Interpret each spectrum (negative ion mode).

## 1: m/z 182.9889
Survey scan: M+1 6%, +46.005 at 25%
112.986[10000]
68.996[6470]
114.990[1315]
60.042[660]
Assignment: Fragments: 112.986 C2F3O2-, 68.996 CF3-. Composition C3HF6O2-; not identified further. Estimated probability 0.99. Observed at 3.5 min. Energy setting: 37.

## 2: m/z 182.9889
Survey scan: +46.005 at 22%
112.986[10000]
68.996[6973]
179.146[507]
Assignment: Composition C3HF6O2-; not identified further. Estimated probability 0.99. Observed at 3.9 min. Energy setting: 37.

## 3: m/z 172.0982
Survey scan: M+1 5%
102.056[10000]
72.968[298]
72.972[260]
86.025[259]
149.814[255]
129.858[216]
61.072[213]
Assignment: Likely formula C8H15NO3 ([M-H]-, ion C8H14NO3-). Estimated probability 0.95. Observed at 3.9 min. Energy setting: 37.

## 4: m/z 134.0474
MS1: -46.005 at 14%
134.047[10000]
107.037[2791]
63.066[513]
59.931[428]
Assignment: Composition C5H4N5-; not identified further. Estimated probability 1.00. Observed at 3.9 min. Energy setting: 37.

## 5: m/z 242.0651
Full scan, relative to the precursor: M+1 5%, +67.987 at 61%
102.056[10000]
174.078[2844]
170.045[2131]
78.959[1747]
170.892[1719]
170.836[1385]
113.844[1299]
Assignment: Likely formula C7H13NO4 ([M-H+HCOONa]-, ion C8H13NNaO6-). This ion alone may not settle the call. Estimated probability 0.92. Observed at 4.0 min. Energy setting: 37.

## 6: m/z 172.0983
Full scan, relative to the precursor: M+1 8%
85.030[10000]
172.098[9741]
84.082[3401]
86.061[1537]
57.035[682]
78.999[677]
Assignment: Fragment formulas: 86.061 C4H8NO-, 85.030 C4H5O2-, 84.082 C5H10N-. Likely formula C8H15NO3 ([M-H]-, ion C8H14NO3-). Estimated probability 0.99. Observed at 4.2 min. Energy setting: 37.
Structure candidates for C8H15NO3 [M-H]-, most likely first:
- 33% CC(C)(C(=O)O)N1CCOCC1
- 67% other

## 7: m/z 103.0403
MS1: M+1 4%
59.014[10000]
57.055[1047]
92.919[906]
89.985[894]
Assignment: Composition C4H7O3-; not identified further. Estimated probability 1.00. Observed at 4.3 min. Energy setting: 37.

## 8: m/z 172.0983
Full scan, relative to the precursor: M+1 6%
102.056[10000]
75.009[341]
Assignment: Likely formula C8H15NO3 ([M-H]-, ion C8H14NO3-). Estimated probability 0.98. Observed at 4.4 min. Energy setting: 37.

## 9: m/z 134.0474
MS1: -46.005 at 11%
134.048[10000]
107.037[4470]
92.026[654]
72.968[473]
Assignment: Fragment formulas: 107.037 C4H3N4-, 92.026 C4H2N3-. Composition C5H4N5-; not identified further. Estimated probability 1.00. Observed at 4.4 min. Energy setting: 37.

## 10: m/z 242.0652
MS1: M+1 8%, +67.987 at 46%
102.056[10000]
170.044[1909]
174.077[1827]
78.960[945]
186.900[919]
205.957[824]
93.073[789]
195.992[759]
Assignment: Likely formula C7H13NO4 ([M-H+HCOONa]-, ion C8H13NNaO6-). Likely class: Carboxylic acids and derivatives. This ion alone may not settle the call. Estimated probability 0.92. Observed at 4.5 min. Energy setting: 37.

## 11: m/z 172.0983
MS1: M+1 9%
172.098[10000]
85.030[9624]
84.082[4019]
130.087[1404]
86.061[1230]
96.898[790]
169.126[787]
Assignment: Peaks explained: 85.030 C4H5O2-, 84.082 C5H10N-. Likely formula C8H15NO3 ([M-H]-, ion C8H14NO3-). Estimated probability 0.98. Observed at 4.6 min. Energy setting: 37.
Structure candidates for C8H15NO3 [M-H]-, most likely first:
- 32% CC(C)(C(=O)O)N1CCOCC1
- 68% other

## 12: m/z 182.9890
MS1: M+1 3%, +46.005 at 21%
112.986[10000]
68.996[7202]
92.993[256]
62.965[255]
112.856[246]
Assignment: Fragment formulas: 112.986 C2F3O2-, 68.996 CF3-. Composition C3HF6O2-; not identified further. Estimated probability 0.99. Observed at 4.7 min. Energy setting: 37.

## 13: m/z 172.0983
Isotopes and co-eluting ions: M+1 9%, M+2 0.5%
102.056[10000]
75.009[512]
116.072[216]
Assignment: Likely formula C8H15NO3 ([M-H]-, ion C8H14NO3-). Estimated probability 0.98. Observed at 4.8 min. Energy setting: 37.

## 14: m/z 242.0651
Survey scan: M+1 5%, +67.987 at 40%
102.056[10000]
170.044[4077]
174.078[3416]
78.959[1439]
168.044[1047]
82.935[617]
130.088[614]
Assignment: Likely formula C7H13NO4 ([M-H+HCOONa]-, ion C8H13NNaO6-). This ion alone may not settle the call. Estimated probability 0.92. Observed at 4.9 min. Energy setting: 37.

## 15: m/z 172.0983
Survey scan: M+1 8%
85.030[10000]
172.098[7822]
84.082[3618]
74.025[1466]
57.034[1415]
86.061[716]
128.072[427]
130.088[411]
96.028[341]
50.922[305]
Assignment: Fragment formulas: 85.030 C4H5O2-, 84.082 C5H10N-, 74.025 C2H4NO2-. Likely formula C8H15NO3 ([M-H]-, ion C8H14NO3-). Estimated probability 0.98. Observed at 5.1 min. Energy setting: 37.
Structure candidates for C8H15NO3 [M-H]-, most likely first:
- 32% CC(C)(C(=O)O)N1CCOCC1
- 68% other

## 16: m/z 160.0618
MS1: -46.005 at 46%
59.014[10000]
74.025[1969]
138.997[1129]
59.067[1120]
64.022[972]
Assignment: Fragment formulas: 74.025 C2H4NO2-, 59.014 C2H3O2-. Composition C6H10NO4-; not identified further. Estimated probability 1.00. Observed at 5.1 min. Energy setting: 37.

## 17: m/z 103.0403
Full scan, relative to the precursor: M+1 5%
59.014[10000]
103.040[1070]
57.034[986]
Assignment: Peaks explained: 59.014 C2H3O2-, 57.034 C3H5O-. Composition C4H7O3-; not identified further. Estimated probability 1.00. Observed at 5.1 min. Energy setting: 37.

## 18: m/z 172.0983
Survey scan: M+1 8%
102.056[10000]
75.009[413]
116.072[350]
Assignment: Fragment formulas: 102.056 C4H8NO2-, 75.009 C2H3O3-. Likely formula C8H15NO3 ([M-H]-, ion C8H14NO3-). Likely class: Carboxylic acids and derivatives. Estimated probability 0.98. Observed at 5.2 min. Energy setting: 37.

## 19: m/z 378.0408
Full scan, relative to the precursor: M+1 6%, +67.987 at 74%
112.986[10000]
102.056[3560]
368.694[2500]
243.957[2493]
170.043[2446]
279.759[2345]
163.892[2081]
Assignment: Unknown. Observed at 5.2 min. Energy setting: 37.

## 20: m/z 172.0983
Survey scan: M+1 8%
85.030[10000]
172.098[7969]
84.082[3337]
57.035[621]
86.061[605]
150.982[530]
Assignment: Assigned ions: 85.030 C4H5O2-, 84.082 C5H10N-. Likely formula C8H15NO3 ([M-H]-, ion C8H14NO3-). Estimated probability 0.99. Observed at 5.5 min. Energy setting: 37.
Structure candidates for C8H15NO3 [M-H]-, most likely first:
- 33% CC(C)(C(=O)O)N1CCOCC1
- 67% other

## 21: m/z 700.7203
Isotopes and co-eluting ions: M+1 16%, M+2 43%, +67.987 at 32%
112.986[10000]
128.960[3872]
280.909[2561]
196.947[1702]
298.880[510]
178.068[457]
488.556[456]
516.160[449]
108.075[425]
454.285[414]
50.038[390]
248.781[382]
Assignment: Unknown. Observed at 5.5 min. Energy setting: 37.

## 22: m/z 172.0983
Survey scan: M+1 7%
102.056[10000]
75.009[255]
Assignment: Likely formula C8H15NO3 ([M-H]-, ion C8H14NO3-). Estimated probability 0.98. Observed at 5.6 min. Energy setting: 37.

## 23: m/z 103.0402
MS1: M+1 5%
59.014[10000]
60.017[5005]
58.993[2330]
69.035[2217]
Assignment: Composition C4H7O3-; not identified further. Estimated probability 1.00. Observed at 5.7 min. Energy setting: 37.

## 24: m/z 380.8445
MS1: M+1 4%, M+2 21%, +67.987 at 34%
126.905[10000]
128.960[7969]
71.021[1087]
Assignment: Unknown. Observed at 5.8 min. Energy setting: 37.

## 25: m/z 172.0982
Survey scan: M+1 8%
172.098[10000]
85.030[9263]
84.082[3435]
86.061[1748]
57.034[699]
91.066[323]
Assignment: Main product ions: 85.030 C4H5O2-, 84.082 C5H10N-. Likely formula C8H15NO3 ([M-H]-, ion C8H14NO3-). Estimated probability 0.99. Observed at 5.9 min. Energy setting: 37.
Structure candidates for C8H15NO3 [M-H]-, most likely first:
- 33% CC(C)(C(=O)O)N1CCOCC1
- 67% other

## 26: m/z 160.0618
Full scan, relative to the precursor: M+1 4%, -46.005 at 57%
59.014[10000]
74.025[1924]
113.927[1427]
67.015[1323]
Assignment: Peaks explained: 74.025 C2H4NO2-, 59.014 C2H3O2-. Composition C6H10NO4-; not identified further. Estimated probability 0.99. Observed at 5.9 min. Energy setting: 37.

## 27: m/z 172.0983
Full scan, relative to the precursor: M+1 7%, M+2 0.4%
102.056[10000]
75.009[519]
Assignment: Main product ions: 102.056 C4H8NO2-, 75.009 C2H3O3-. Likely formula C8H15NO3 ([M-H]-, ion C8H14NO3-). Estimated probability 0.98. Observed at 6.0 min. Energy setting: 37.

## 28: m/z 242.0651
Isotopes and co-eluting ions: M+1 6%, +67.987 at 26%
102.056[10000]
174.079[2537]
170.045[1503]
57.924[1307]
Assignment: Likely formula C7H13NO4 ([M-H+HCOONa]-, ion C8H13NNaO6-). This ion alone may not settle the call. Estimated probability 0.92. Observed at 6.1 min. Energy setting: 37.

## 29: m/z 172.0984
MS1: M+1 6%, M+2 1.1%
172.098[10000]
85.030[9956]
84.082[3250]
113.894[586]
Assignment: Fragments: 85.030 C4H5O2-, 84.082 C5H10N-. Likely formula C8H15NO3 ([M-H]-, ion C8H14NO3-). Estimated probability 0.97. Observed at 6.3 min. Energy setting: 37.
Structure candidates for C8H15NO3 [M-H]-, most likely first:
- 32% CC(C)(C(=O)O)N1CCOCC1
- 68% other

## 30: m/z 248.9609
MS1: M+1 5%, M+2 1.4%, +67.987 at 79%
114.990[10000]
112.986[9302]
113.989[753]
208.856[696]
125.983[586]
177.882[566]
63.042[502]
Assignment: Unassigned. Observed at 6.3 min. Energy setting: 37.

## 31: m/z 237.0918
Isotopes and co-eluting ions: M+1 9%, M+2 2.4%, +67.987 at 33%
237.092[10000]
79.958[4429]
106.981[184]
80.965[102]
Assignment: C8H18N2O4S, seen as [M-H]-; assigned to 4-(2-Hydroxyethyl)-1-piperazineethanesulfonic acid, O=S(=O)(O)CCN1CCN(CCO)CC1. Estimated probability 0.94. Observed at 6.3 min. Energy setting: 37.
Structure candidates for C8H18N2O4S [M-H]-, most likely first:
- 94% 4-(2-Hydroxyethyl)-1-piperazineethanesulfonic acid, O=S(=O)(O)CCN1CCN(CCO)CC1
- 6% other

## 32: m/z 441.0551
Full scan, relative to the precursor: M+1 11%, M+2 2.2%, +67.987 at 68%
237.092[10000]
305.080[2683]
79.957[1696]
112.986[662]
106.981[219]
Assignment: Unassigned. Observed at 6.4 min. Energy setting: 37.

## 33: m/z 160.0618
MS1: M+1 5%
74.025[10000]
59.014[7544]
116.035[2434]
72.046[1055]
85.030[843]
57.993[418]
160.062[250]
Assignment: Main product ions: 74.025 C2H4NO2-, 59.014 C2H3O2-. Likely formula C6H11NO4 ([M-H]-, ion C6H10NO4-). Estimated probability 0.94. Observed at 6.6 min. Energy setting: 37.
Structure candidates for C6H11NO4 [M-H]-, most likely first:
- 23% N-acetyl-threonine, CC(=O)NC(C(=O)O)C(C)O
- 9% 4-[acetyl(hydroxy)amino]butanoic acid, CC(=O)N(O)CCCC(=O)O
- 6% O-acetyl-threonine, CC(=O)OC(C)C(N)C(=O)O
- 5% O-Acetyl-L-homoserine, CC(=O)OCCC(N)C(=O)O
- 57% other

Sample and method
Sample origin: Mus musculus
Acquired on: Thermo Q Exactive Plus Orbitrap
Study design: Primary hepatocytes from GLS2 knockout and wild-type mice were compared after a glutamine-free period and 60 min of glutamine resupply. The aim was to find metabolite features altered by GLS2 loss and to test a retention time prediction model for identifying them.
Material: primary hepatocytes
Time: 60 min after glutamine
Genotype: GLS2 knockout
Treatment: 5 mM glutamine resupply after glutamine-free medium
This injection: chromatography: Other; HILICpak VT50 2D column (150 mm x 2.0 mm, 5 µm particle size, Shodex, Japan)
Dataset: GLS2KO vs WT mouse hepatocytes
Repository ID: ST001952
